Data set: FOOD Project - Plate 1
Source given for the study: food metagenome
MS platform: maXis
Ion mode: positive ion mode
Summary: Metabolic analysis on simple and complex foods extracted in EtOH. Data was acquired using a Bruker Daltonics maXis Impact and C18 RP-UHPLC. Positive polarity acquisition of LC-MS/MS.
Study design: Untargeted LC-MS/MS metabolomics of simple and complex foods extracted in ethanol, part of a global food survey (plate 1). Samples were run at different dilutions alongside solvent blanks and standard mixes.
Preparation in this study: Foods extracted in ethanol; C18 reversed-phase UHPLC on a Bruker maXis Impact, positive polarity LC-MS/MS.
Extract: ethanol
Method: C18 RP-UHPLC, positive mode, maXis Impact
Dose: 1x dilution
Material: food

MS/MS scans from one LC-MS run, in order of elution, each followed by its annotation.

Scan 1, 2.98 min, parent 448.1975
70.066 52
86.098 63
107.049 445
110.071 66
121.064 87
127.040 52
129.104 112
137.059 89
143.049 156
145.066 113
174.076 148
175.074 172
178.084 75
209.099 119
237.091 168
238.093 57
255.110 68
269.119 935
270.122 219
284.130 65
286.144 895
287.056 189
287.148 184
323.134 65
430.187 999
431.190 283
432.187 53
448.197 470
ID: Likely formula C23H29NO8 ([M+H]+, ion C23H30NO8+). Estimated probability 0.98.
Peak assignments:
  448.197 C23H30NO8+ (precursor)
  430.187 C23H28NO7+ (H2O lost)
  287.056 C15H11O6+
  286.144 C17H20NO3+
  284.130 C17H18NO3+
  269.119 C17H17O3+
  237.091 C16H13O2+
  174.076 C7H12NO4+
  145.066 C10H9O+
  143.049 C10H7O+
  137.059 C8H9O2+
  127.040 C6H7O3+
  121.064 C8H9O+
  107.049 C7H7O+
  86.098 C5H12N+
  70.066 C4H8N+
Structure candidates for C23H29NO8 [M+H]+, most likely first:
  COc1cc2c(cc1O)C(Cc1ccc(O)cc1)N(CC1(O)OCC(O)C(O)C1O)CC2 (in silico) (0.07)
  COc1cc2c(cc1O)CCN(CC1(O)OCC(O)C(O)C1O)C2Cc1ccc(O)cc1 (in silico) (0.04)
  other (0.89)

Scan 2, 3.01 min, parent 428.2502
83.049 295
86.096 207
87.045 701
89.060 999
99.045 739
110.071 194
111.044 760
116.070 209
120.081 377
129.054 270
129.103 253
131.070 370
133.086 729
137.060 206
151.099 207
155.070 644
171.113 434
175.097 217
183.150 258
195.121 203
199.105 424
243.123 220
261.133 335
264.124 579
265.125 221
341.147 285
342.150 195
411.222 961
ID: Composition C18H38NO10+; not identified further. Estimated probability 0.94.
Peak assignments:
  411.222 C18H35O10+ (NH3 lost)
  341.147 C13H25O10+ (C5H13N lost)
  175.097 C8H15O4+
  155.070 C8H11O3+
  151.099 C9H13NO+•
  137.060 C8H9O2+
  133.086 C6H13O3+
  131.070 C6H11O3+
  129.054 C6H9O3+
  111.044 C6H7O2+
  99.045 C5H7O2+
  89.060 C4H9O2+
  87.045 C4H7O2+
  83.049 C5H7O+

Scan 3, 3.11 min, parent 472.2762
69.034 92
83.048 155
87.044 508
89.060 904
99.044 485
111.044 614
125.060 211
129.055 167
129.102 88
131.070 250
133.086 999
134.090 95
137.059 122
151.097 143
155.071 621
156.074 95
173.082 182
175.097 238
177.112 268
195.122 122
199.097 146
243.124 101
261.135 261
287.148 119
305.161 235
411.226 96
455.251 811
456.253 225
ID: Likely formula C20H38O11 ([M+NH4]+, ion C20H42NO11+). Estimated probability 0.95.
Peak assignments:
  455.251 C20H39O11+ (NH3 lost)
  243.124 C12H19O5+
  199.097 C10H15O4+
  195.122 C8H19O5+
  177.112 C8H17O4+
  175.097 C8H15O4+
  173.082 C8H13O4+
  155.071 C8H11O3+
  151.097 C6H15O4+
  137.059 C8H9O2+
  133.086 C6H13O3+
  131.070 C6H11O3+
  129.055 C6H9O3+
  125.060 C7H9O2+
  111.044 C6H7O2+
  99.044 C5H7O2+
  89.060 C4H9O2+
  87.044 C4H7O2+
  83.048 C5H7O+
  69.034 C4H5O+
Structure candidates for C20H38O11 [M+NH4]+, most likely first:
  OCCOCCOCCOCCOC1COC2C(OCCOCCOCCO)COC12 (in silico) (0.12)
  OCCOCCOCCOCCOC=COC=COCCOCCOCCOCCO (in silico) (0.03)
  other (0.85)

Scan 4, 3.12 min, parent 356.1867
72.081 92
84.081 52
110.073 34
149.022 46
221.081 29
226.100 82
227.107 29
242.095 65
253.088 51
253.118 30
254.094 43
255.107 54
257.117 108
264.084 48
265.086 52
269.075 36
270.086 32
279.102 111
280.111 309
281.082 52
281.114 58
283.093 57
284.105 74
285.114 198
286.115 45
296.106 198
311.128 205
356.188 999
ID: Composition C21H26NO4+; not identified further. Estimated probability 1.00.
Peak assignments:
  356.188 C21H26NO4+ (precursor)
  311.128 C19H19O4+ (C2H7N lost)
  296.106 C18H16O4+•
  285.114 C17H17O4+ (C4H9N lost)
  284.105 C17H16O4+•
  280.111 C18H16O3+•
  279.102 C18H15O3+ (C3H11NO lost)
  257.117 C16H17O3+ (C5H9NO lost)
  254.094 C16H14O3+•
  253.088 C16H13O3+
  242.095 C15H14O3+•
  227.107 C15H15O2+
  226.100 C15H14O2+•
  221.081 C12H13O4+
  84.081 C5H10N+
  72.081 C4H10N+

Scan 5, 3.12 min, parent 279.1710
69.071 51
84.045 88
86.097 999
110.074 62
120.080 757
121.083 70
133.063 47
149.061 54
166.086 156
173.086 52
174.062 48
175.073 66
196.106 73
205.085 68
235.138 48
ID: Tentative: H-Leu-Phe-OH (C15H22N2O3, [M+H]+), CC(C)CC(N)C(=O)NC(Cc1ccccc1)C(=O)O, or a close isomer. Class: Carboxylic acids and derivatives.
Peak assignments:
  166.086 C9H12NO2+
  120.080 C8H10N+
  86.097 C5H12N+
  69.071 C5H9+
